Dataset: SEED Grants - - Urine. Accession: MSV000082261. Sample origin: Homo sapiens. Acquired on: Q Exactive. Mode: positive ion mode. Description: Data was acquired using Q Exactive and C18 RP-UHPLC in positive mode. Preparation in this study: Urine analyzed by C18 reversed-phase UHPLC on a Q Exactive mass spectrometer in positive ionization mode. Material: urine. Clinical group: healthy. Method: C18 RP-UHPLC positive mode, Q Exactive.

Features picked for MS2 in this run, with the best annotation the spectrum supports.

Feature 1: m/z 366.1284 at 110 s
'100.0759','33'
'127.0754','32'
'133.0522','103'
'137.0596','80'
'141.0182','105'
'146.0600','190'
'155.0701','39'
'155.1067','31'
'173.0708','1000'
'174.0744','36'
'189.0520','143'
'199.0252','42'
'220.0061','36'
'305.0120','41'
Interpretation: C16H20N3O7+; most likely C16H16N2O7 as [M+NH4]+. No structure assigned. Class: Organooxygen compounds. Confidence 0.93.
Assigned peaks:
  133.0522 C8H7NO+•
  137.0596 C8H9O2+
  141.0182 C6H5O4+
  146.0600 C9H8NO+
  173.0708 C10H9N2O+
Ranked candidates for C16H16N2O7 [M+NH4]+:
  N#CCc1c[nH]c2cccc(OC3OC(C(=O)O)C(O)C(O)C3O)c12 (in silico), p=0.07
  N#CCc1c[nH]c2cc(OC3OC(C(=O)O)C(O)C(O)C3O)ccc12 (in silico), p=0.06
  other, p=0.87

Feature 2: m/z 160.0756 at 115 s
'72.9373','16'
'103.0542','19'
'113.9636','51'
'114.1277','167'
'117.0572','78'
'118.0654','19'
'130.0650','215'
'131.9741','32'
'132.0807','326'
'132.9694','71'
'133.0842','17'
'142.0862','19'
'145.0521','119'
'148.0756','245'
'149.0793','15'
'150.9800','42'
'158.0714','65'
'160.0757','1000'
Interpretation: The ion is C10H10NO+. Confidence 1.00.
Assigned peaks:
  103.0542 C8H7+ (loss of C2H3NO)
  117.0572 C8H7N+•
  118.0654 C8H8N+ (loss of C2H2O)
  130.0650 C9H8N+ (loss of CH2O)
  132.0807 C9H10N+ (loss of CO)
  145.0521 C9H7NO+•

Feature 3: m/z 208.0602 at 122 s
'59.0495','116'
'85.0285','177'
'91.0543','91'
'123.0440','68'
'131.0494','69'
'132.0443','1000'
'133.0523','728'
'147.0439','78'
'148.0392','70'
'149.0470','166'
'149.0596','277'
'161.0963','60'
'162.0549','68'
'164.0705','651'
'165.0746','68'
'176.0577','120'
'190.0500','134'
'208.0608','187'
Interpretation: C10H10NO4+; most likely C10H9NO4 as [M+H]+. No structure assigned. Class: Indoles and derivatives. Confidence 0.95.
Assigned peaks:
  85.0285 C4H5O2+
  91.0543 C7H7+
  123.0440 C7H7O2+ (loss of C3H3NO2)
  131.0494 C9H7O+ (loss of CH3NO3)
  132.0443 C8H6NO+ (loss of C2H4O3)
  133.0523 C8H7NO+•
  147.0439 C9H7O2+ (loss of CH3NO2)
  148.0392 C8H6NO2+ (loss of C2H4O2)
  149.0470 C8H7NO2+•
  149.0596 C9H9O2+ (loss of CHNO2)
  162.0549 C9H8NO2+ (loss of CH2O2)
  164.0705 C9H10NO2+ (loss of CO2)
  190.0500 C10H8NO3+ (loss of H2O)
  208.0608 precursor

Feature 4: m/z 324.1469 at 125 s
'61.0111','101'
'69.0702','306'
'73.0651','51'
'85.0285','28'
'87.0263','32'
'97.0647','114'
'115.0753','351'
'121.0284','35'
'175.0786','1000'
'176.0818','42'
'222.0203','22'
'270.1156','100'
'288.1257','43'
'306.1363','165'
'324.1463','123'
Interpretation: Formula only (level 4): C13H25NO6S, [M+H]+.
Assigned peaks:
  61.0111 C2H5S+
  69.0702 C5H9+
  73.0651 C4H9O+
  97.0647 C6H9O+
  115.0753 C6H11O2+
  175.0786 C8H15O2S+
  270.1156 C13H20NO3S+ (loss of 3 H2O)
  288.1257 C13H22NO4S+ (loss of 2 H2O)
  306.1363 C13H24NO5S+ (loss of H2O)
  324.1463 precursor

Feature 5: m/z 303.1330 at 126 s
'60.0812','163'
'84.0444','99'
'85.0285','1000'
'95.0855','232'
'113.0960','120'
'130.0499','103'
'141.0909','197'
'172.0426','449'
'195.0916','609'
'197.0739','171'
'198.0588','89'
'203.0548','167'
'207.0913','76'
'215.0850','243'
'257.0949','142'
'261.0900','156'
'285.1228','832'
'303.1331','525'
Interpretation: The ion is C16H19N2O4+. Another ion of the same compound would help confirm this. Confidence 0.94.
Assigned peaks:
  60.0812 C3H10N+
  84.0444 C4H6NO+
  85.0285 C4H5O2+
  95.0855 C7H11+
  113.0960 C7H13O+
  130.0499 C5H8NO3+
  141.0909 C8H13O2+
  195.0916 C13H11N2+
  207.0913 C14H11N2+ (loss of C2H8O4)
  285.1228 C16H17N2O3+ (loss of H2O)
  303.1331 precursor

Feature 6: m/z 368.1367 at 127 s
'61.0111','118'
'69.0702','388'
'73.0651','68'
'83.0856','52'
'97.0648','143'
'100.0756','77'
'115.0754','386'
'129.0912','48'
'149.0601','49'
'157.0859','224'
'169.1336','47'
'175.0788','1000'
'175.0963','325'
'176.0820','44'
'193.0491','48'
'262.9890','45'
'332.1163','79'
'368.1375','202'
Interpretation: C14H26NO8S+ fits the precursor and fragments; [M+H]+ of C14H25NO8S. Structure not assigned.
Assigned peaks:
  61.0111 C2H5S+
  69.0702 C5H9+
  73.0651 C4H9O+
  83.0856 C6H11+
  97.0648 C6H9O+
  100.0756 C5H10NO+
  115.0754 C6H11O2+
  129.0912 C7H13O2+
  149.0601 C9H9O2+
  157.0859 C8H13O3+
  175.0788 C8H15O2S+
  175.0963 C8H15O4+
  193.0491 C10H9O4+
  332.1163 C14H22NO6S+ (loss of 2 H2O)
  368.1375 precursor

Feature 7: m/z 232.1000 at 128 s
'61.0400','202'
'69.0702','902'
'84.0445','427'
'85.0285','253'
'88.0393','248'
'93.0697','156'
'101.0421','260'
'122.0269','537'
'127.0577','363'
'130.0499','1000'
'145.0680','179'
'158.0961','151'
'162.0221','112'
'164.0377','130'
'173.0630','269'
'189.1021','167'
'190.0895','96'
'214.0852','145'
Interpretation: C10H18NO3S+; most likely C10H17NO3S as [M+H]+. No structure assigned. Class: Carboxylic acids and derivatives. Confidence 0.77.
Assigned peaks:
  69.0702 C5H9+
  84.0445 C4H6NO+
  85.0285 C4H5O2+
  88.0393 C3H6NO2+
  93.0697 C7H9+
  101.0421 C5H9S+
  122.0269 C3H8NO2S+
  127.0577 C7H11S+
  130.0499 C5H8NO3+
  145.0680 C7H13OS+ (loss of C3H5NO2)
  162.0221 C5H8NO3S+ (loss of C5H10)
  164.0377 C5H10NO3S+ (loss of C5H8)
  173.0630 C8H13O2S+ (loss of C2H5NO)
  190.0895 C8H16NO2S+ (loss of C2H2O)

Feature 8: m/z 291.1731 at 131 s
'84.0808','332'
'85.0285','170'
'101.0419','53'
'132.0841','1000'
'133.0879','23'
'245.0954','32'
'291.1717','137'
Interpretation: Level 3: related to the [M+H]+ ion of Met-Leu, CSCCC(N)C(=O)NC(CC(C)C)C(=O)O, with +C2H4 (+28.0313 Da). So [M+H]+ of C13H26N2O3S. The link is tentative.
Assigned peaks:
  84.0808 C5H10N+
  132.0841 C6H14NS+
  291.1717 precursor

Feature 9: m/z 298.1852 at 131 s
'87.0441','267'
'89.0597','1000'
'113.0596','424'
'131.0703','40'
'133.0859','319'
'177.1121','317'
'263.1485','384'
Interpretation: C12H28NO7+; most likely C12H24O7 as [M+NH4]+. No structure assigned. Class: Organooxygen compounds. Confidence 0.99.
Assigned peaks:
  87.0441 C4H7O2+
  89.0597 C4H9O2+
  113.0596 C6H9O2+
  133.0859 C6H13O3+
  177.1121 C8H17O4+
  263.1485 C12H23O6+ (loss of H2O + NH3)
Ranked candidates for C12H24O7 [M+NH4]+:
  O=CCOCCOCCOCCOCCOCCO, p=0.15
  1,4,7,10,13,16-hexaoxacyclooctadecan-2-ol, OC1COCCOCCOCCOCCOCCO1, p=0.08
  1,4,7,10,13-pentaoxacycloheptadecane-15,16-diol, OC1COCCOCCOCCOCCOCC1O, p=0.07
  O=C(CCCO)OCCOCCOCCOCCO (in silico), p=0.06
  other, p=0.64

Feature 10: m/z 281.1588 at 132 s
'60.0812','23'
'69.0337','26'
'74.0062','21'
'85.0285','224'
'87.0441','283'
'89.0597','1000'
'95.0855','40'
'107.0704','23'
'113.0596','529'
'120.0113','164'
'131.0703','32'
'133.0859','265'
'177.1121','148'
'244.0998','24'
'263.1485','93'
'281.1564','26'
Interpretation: C12H25O7+; most likely C12H24O7 as [M+H]+. No structure assigned. Confidence 0.81.
Assigned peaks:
  85.0285 C4H5O2+
  87.0441 C4H7O2+
  89.0597 C4H9O2+
  95.0855 C7H11+
  113.0596 C6H9O2+
  133.0859 C6H13O3+
  177.1121 C8H17O4+
  263.1485 C12H23O6+ (loss of H2O)
  281.1564 precursor
Ranked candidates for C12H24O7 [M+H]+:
  OCCOC=COCCOCCOCCOCCO, p=0.11
  1,4,7,10,13,16-hexaoxacyclooctadecan-2-ol, OC1COCCOCCOCCOCCOCCO1, p=0.05
  other, p=0.84

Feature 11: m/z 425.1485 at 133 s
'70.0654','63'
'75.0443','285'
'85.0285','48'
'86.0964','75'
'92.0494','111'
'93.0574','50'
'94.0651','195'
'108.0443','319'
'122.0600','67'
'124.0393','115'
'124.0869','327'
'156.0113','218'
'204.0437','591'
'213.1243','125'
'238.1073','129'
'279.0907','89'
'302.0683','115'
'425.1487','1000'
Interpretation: C18H25N4O6S+; most likely C18H24N4O6S as [M+H]+. No structure assigned. Confidence 0.90.
Assigned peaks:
  70.0654 C4H8N+
  75.0443 C3H7O2+
  85.0285 C4H5O2+
  86.0964 C5H12N+
  92.0494 C6H6N+
  94.0651 C6H8N+
  108.0443 C6H6NO+
  122.0600 C7H8NO+
  124.0393 C6H6NO2+
  124.0869 C6H10N3+
  156.0113 C6H6NO2S+
  213.1243 C10H17N2O3+
  238.1073 C12H16NO4+
  279.0907 C12H15N4O2S+
  302.0683 C12H16NO6S+
  425.1487 precursor
Ranked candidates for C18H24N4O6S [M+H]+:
  Cc1cc(C)nc(NS(=O)(=O)c2ccc(NC3OC(C)C(O)C(O)C3O)cc2)n1 (in silico), p=0.21
  other, p=0.79

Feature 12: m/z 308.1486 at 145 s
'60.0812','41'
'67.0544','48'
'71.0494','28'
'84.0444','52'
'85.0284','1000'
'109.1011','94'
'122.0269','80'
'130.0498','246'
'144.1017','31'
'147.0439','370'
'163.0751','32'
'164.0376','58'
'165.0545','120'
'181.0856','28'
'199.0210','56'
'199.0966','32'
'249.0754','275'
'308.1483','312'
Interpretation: C16H22NO5+; most likely C16H21NO5 as [M+H]+. No structure assigned. Confidence 0.83.
Assigned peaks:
  60.0812 C3H10N+
  67.0544 C5H7+
  84.0444 C4H6NO+
  85.0284 C4H5O2+
  109.1011 C8H13+
  130.0498 C5H8NO3+
  147.0439 C9H7O2+
  165.0545 C9H9O3+
  249.0754 C13H13O5+ (loss of C3H9N)
  308.1483 precursor

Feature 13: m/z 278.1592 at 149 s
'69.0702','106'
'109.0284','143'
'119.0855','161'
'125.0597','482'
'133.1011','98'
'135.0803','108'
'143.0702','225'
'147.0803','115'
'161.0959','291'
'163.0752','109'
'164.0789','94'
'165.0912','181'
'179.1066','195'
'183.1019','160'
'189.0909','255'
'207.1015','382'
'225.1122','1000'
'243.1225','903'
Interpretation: C12H24NO6+; most likely C12H20O6 as [M+NH4]+. No structure assigned. Confidence 0.95.
Assigned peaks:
  69.0702 C5H9+
  109.0284 C6H5O2+
  119.0855 C9H11+
  125.0597 C7H9O2+
  133.1011 C10H13+
  135.0803 C9H11O+
  143.0702 C7H11O3+
  147.0803 C10H11O+
  161.0959 C11H13O+
  163.0752 C10H11O2+
  165.0912 C10H13O2+
  179.1066 C11H15O2+ (loss of CH9NO4)
  183.1019 C10H15O3+ (loss of C2H9NO3)
  189.0909 C12H13O2+ (loss of H11NO4)
  207.1015 C12H15O3+ (loss of H9NO3)
  225.1122 C12H17O4+ (loss of 2 H2O + NH3)
  243.1225 C12H19O5+ (loss of H2O + NH3)

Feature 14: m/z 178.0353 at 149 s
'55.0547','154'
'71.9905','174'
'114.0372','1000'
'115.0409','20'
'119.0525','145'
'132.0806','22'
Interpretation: Level 2: sulforaphane | C6H11NOS2 | [M+H]+ | C[S+]([O-])CCCCN=C=S. Belongs to Sulfoxides.
Assigned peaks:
  55.0547 C4H7+
  71.9905 C2H2NS+
  114.0372 C5H8NS+ (loss of CH4OS)
  119.0525 C5H11OS+ (loss of CHNS)

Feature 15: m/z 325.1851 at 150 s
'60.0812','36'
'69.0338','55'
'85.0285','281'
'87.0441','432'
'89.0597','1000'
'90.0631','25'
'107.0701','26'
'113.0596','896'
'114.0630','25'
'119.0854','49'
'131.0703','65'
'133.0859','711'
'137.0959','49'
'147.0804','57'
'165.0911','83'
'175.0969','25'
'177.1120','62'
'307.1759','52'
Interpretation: C14H29O8+; most likely C14H28O8 as [M+H]+. No structure assigned. Confidence 0.97.
Assigned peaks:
  69.0338 C4H5O+
  85.0285 C4H5O2+
  87.0441 C4H7O2+
  89.0597 C4H9O2+
  113.0596 C6H9O2+
  119.0854 C9H11+
  131.0703 C6H11O3+
  133.0859 C6H13O3+
  137.0959 C9H13O+
  147.0804 C10H11O+
  165.0911 C10H13O2+
  177.1120 C8H17O4+
  307.1759 C14H27O7+ (loss of H2O)
Ranked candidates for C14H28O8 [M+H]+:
  formylmethyl hexaethylene glycol, O=CCOCCOCCOCCOCCOCCOCCO, p=0.27
  other, p=0.73

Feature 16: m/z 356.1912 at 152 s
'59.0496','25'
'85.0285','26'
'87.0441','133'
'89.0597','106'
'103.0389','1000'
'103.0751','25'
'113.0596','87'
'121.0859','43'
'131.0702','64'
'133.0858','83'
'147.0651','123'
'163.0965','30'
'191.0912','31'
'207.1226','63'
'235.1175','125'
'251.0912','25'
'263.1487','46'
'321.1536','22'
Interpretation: C14H30NO9+; most likely C14H26O9 as [M+NH4]+. No structure assigned. Class: Carboxylic acids and derivatives. Confidence 0.98.
Assigned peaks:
  87.0441 C4H7O2+
  89.0597 C4H9O2+
  103.0389 C4H7O3+
  113.0596 C6H9O2+
  121.0859 C5H13O3+
  131.0702 C6H11O3+
  133.0858 C6H13O3+
  147.0651 C6H11O4+
  207.1226 C9H19O5+
  235.1175 C10H19O6+
  263.1487 C12H23O6+ (loss of C2H7NO3)

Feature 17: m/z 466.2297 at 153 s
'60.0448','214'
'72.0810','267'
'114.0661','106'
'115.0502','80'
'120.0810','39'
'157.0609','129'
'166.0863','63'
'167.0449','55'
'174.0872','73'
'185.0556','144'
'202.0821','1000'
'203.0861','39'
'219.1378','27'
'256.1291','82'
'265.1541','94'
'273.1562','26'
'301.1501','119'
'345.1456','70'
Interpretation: C21H32N5O7+; most likely C21H31N5O7 as [M+H]+. No structure assigned. Class: Polypeptides. Confidence 1.00.
Assigned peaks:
  60.0448 C2H6NO+
  72.0810 C4H10N+
  114.0661 C4H8N3O+
  115.0502 C4H7N2O2+
  157.0609 C6H9N2O3+
  166.0863 C9H12NO2+
  167.0449 C7H7N2O3+
  174.0872 C6H12N3O3+
  185.0556 C7H9N2O4+
  202.0821 C7H12N3O4+
  256.1291 C11H18N3O4+
  265.1541 C14H21N2O3+
  301.1501 C12H21N4O5+
  345.1456 C18H21N2O5+
Ranked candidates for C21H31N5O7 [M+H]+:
  CC(C)C(NC(=O)C(CC(N)=O)NC(=O)C(N)CO)C(=O)NC(Cc1ccccc1)C(=O)O (in silico), p=0.22
  other, p=0.78

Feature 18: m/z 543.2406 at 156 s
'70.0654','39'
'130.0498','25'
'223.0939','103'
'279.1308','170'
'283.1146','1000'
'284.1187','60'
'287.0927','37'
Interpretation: The ion is C24H40NaO12+. Confidence 0.99.
Assigned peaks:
  223.0939 C10H16NaO4+
  283.1146 C12H20NaO6+

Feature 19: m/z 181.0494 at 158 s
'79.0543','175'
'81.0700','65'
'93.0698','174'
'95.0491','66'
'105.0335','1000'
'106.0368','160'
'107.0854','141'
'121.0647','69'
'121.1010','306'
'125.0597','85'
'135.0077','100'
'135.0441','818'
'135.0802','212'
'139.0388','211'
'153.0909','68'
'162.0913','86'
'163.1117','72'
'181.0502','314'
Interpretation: C9H9O4+; most likely C9H8O4 as [M+H]+. No structure assigned. Confidence 0.93.
Assigned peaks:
  79.0543 C6H7+
  81.0700 C6H9+ (loss of C3O4)
  93.0698 C7H9+ (loss of C2O4)
  95.0491 C6H7O+ (loss of C3H2O3)
  105.0335 C7H5O+ (loss of C2H4O3)
  125.0597 C7H9O2+ (loss of C2O2)
  135.0441 C8H7O2+ (loss of CH2O2)
  139.0388 C7H7O3+ (loss of C2H2O)
  181.0502 precursor

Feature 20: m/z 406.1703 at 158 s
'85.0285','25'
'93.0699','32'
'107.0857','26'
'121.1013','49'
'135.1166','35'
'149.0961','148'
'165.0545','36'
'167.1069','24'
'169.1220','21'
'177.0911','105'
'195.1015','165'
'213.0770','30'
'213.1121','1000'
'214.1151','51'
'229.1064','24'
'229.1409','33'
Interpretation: C17H28NO10+; most likely C17H24O10 as [M+NH4]+. No structure assigned. Confidence 0.98.
Assigned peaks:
  121.1013 C9H13+
  149.0961 C10H13O+
  177.0911 C11H13O2+
  195.1015 C11H15O3+
  213.1121 C11H17O4+

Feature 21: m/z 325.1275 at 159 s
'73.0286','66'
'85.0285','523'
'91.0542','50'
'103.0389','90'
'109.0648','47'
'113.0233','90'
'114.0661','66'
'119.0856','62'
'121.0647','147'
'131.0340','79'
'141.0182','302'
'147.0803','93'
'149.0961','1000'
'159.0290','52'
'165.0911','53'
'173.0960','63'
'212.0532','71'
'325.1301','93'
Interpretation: The ion is C16H21O7+. Class: Organooxygen compounds. Confidence 0.99.
Assigned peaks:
  73.0286 C3H5O2+
  85.0285 C4H5O2+
  91.0542 C7H7+
  103.0389 C4H7O3+
  109.0648 C7H9O+
  113.0233 C5H5O3+
  119.0856 C9H11+
  121.0647 C8H9O+
  131.0340 C5H7O4+
  141.0182 C6H5O4+
  147.0803 C10H11O+
  149.0961 C10H13O+
  159.0290 C6H7O5+
  165.0911 C10H13O2+
  173.0960 C12H13O+
  325.1301 precursor

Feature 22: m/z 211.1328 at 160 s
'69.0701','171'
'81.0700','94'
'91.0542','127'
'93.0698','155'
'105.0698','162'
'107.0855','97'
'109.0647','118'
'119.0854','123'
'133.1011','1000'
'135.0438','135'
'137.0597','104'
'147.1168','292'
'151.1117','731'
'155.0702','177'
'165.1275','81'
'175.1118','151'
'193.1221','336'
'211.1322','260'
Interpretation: Jasmonic acid, C12H18O3, [M+H]+, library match (level 2). SMILES CCC=CCC1C(=O)CCC1CC(=O)O. Class: Lipids and lipid-like molecules / Fatty Acyls.
Assigned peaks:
  69.0701 C5H9+
  81.0700 C6H9+
  91.0542 C7H7+
  93.0698 C7H9+
  105.0698 C8H9+
  107.0855 C8H11+
  109.0647 C7H9O+
  119.0854 C9H11+ (loss of C3H8O3)
  133.1011 C10H13+ (loss of C2H6O3)
  137.0597 C8H9O2+ (loss of C4H10O)
  147.1168 C11H15+ (loss of CH2O2 + H2O)
  151.1117 C10H15O+ (loss of C2H4O2)
  155.0702 C8H11O3+ (loss of C4H8)
  165.1275 C11H17O+ (loss of CH2O2)
  175.1118 C12H15O+ (loss of 2 H2O)
  193.1221 C12H17O2+ (loss of H2O)
  211.1322 precursor

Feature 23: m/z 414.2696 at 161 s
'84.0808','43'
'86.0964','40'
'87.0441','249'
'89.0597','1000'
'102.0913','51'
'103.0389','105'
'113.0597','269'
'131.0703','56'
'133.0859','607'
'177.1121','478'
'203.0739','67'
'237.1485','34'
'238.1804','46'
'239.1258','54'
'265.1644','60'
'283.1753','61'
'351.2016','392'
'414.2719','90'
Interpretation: The ion is C18H40NO9+. Another ion of the same compound would help confirm this. Confidence 0.93.
Assigned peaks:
  84.0808 C5H10N+
  86.0964 C5H12N+
  87.0441 C4H7O2+
  89.0597 C4H9O2+
  102.0913 C5H12NO+
  103.0389 C4H7O3+
  113.0597 C6H9O2+
  131.0703 C6H11O3+
  133.0859 C6H13O3+
  177.1121 C8H17O4+
  265.1644 C12H25O6+
  283.1753 C12H27O7+
  351.2016 C16H31O8+ (loss of C2H9NO)
  414.2719 precursor

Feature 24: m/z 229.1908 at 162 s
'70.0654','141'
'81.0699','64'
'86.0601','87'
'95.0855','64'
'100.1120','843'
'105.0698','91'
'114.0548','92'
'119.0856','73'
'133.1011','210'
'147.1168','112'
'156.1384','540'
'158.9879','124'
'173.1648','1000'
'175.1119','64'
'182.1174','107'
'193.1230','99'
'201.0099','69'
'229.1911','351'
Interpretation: C12H25N2O2+; most likely C12H24N2O2 as [M+H]+. No structure assigned. Class: Carboxylic acids and derivatives. Confidence 0.94.
Assigned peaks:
  70.0654 C4H8N+
  81.0699 C6H9+
  86.0601 C4H8NO+
  95.0855 C7H11+
  100.1120 C6H14N+
  105.0698 C8H9+
  114.0548 C5H8NO2+
  119.0856 C9H11+
  133.1011 C10H13+ (loss of C2H12N2O2)
  147.1168 C11H15+ (loss of CH10N2O2)
  156.1384 C9H18NO+ (loss of C3H7NO)
  173.1648 C9H21N2O+ (loss of C3H4O)
  229.1911 precursor
Ranked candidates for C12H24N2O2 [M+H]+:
  N-[6-(propanoylamino)hexyl]propanamide, CCC(=O)NCCCCCCNC(=O)CC, p=0.53
  other, p=0.47

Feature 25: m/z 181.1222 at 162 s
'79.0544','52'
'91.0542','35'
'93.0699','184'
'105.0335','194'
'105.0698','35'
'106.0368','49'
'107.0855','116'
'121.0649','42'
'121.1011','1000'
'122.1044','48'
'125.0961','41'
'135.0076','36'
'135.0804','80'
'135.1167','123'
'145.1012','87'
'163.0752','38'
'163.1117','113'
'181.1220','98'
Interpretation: The ion is C11H17O2+. Confidence 1.00.
Assigned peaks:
  79.0544 C6H7+
  93.0699 C7H9+ (loss of C4H8O2)
  107.0855 C8H11+ (loss of C3H6O2)
  121.0649 C8H9O+ (loss of C3H8O)
  121.1011 C9H13+ (loss of C2H4O2)
  125.0961 C8H13O+ (loss of C3H4O)
  135.0804 C9H11O+ (loss of C2H6O)
  135.1167 C10H15+ (loss of CH2O2)
  145.1012 C11H13+ (loss of 2 H2O)
  163.1117 C11H15O+ (loss of H2O)
  181.1220 precursor

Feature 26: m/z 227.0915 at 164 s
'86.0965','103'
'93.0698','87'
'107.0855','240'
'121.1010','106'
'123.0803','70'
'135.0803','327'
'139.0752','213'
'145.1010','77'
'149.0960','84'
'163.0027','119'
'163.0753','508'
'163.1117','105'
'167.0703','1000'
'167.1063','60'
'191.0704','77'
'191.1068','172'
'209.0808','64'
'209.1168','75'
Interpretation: Formula C11H14O5 ([M+H]+), rings plus double bonds: 5. No structure assigned.
Assigned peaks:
  93.0698 C7H9+
  107.0855 C8H11+
  121.1010 C9H13+
  123.0803 C8H11O+
  135.0803 C9H11O+ (loss of C2H4O4)
  139.0752 C8H11O2+ (loss of C3H4O3)
  149.0960 C10H13O+ (loss of CH2O4)
  163.0753 C10H11O2+ (loss of CH2O2 + H2O)
  167.0703 C9H11O3+ (loss of C2H4O2)
  191.0704 C11H11O3+ (loss of 2 H2O)
  209.0808 C11H13O4+ (loss of H2O)

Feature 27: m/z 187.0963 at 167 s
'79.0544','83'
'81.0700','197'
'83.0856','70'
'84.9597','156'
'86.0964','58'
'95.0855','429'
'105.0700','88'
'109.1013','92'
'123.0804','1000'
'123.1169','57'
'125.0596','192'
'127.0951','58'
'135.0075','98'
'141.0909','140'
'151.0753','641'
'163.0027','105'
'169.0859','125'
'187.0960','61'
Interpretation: The ion is C9H15O4+. Confidence 1.00.
Assigned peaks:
  79.0544 C6H7+
  81.0700 C6H9+
  83.0856 C6H11+
  95.0855 C7H11+ (loss of C2H4O4)
  105.0700 C8H9+ (loss of CH6O4)
  109.1013 C8H13+ (loss of CH2O4)
  123.0804 C8H11O+ (loss of CH2O2 + H2O)
  125.0596 C7H9O2+ (loss of C2H6O2)
  141.0909 C8H13O2+ (loss of CH2O2)
  151.0753 C9H11O2+ (loss of 2 H2O)
  169.0859 C9H13O3+ (loss of H2O)
  187.0960 precursor

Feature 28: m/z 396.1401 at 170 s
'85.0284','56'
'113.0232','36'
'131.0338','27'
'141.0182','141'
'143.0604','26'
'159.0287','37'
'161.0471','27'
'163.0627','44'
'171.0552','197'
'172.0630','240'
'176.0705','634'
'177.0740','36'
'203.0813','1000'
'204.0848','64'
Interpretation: Best formula C17H21N3O8 as [M+H]+; not identified further.
Assigned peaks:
  85.0284 C4H5O2+
  141.0182 C6H5O4+
  171.0552 C10H7N2O+
  172.0630 C10H8N2O+•
  176.0705 C10H10NO2+
  203.0813 C11H11N2O2+

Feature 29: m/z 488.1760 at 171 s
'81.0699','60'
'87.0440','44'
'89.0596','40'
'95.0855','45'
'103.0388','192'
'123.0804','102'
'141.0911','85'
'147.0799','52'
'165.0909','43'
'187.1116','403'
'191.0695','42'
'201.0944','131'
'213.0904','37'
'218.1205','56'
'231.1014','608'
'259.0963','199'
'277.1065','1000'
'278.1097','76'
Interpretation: C21H30NO12+; most likely C21H26O12 as [M+NH4]+. No structure assigned. Confidence 0.93.
Assigned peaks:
  81.0699 C6H9+
  87.0440 C4H7O2+
  95.0855 C7H11+
  103.0388 C4H7O3+
  123.0804 C8H11O+
  141.0911 C8H13O2+
  147.0799 C10H11O+
  165.0909 C10H13O2+
  187.1116 C13H15O+
  191.0695 C11H11O3+
  231.1014 C14H15O3+
  259.0963 C15H15O4+
  277.1065 C15H17O5+
